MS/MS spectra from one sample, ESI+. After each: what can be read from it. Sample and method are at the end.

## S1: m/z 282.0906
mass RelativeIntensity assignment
240.042 1.00 C9H10N3O3S+
208.018 0.70 C8H6N3O2S+
156.011 0.40
282.091 0.28 precursor
239.032 0.24
207.006 0.19
241.045 0.17
191.015 0.15 C10H7O2S+
159.041 0.14
265.143 0.09
191.068 0.09
247.129 0.07
209.018 0.06
99.043 0.06
108.044 0.04
210.008 0.04
165.087 0.04
123.040 0.03
Result: Level 3: C12H15N3O3S | [M+H]+ | Albendazole oxide or isomer | CCC[S+]([O-])c1ccc2[nH]c(NC(=O)OC)nc2c1. Class: Benzimidazoles. Retention time: 152 s.

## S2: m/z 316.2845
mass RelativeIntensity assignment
280.262 1.00 C18H34NO+
281.271 0.20
220.094 0.15
257.147 0.13
173.116 0.11 C9H17O3+
299.194 0.10
203.014 0.10
192.101 0.10
250.247 0.09
89.060 0.08
98.065 0.08
96.086 0.08
131.092 0.08
298.277 0.08
113.093 0.08
145.081 0.08
195.099 0.08
200.097 0.07
Result: Ion formula C18H38NO3+; adduct and structure open. Confidence 0.98. Retention time: 286 s.

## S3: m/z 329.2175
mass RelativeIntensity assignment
329.218 1.00 precursor
155.106 0.12 C9H15O2+
175.118 0.08 C6H15N4O2+
158.091 0.06 C6H12N3O2+
170.055 0.03 C6H8N3O3+
169.047 0.03 C6H7N3O3+•
311.203 0.03
312.196 0.02
327.217 0.02
112.087 0.02 C5H10N3+
151.075 0.02 C9H11O2+
113.061 0.01
241.109 0.01
137.062 0.01
327.146 0.01
127.043 0.01
250.198 0.01
130.100 0.01
Result: Ion formula C15H29N4O4+; adduct and structure open. Class: Carboxylic acids and derivatives. Confidence 0.94. Retention time: 160 s.

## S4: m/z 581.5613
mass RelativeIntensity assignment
282.277 1.00 C18H36NO+
581.562 0.46 precursor
343.333 0.41
326.320 0.21
325.321 0.21 C20H41N2O+
283.275 0.14 C17H35N2O+
563.554 0.12
344.333 0.10
327.310 0.08
579.909 0.06
251.065 0.04
579.412 0.04
87.055 0.04
578.306 0.04
233.100 0.03
579.351 0.03
563.513 0.03
566.545 0.03
Result: Ion formula C36H73N2O3+; adduct and structure open. Confidence 0.93. Retention time: 603 s.
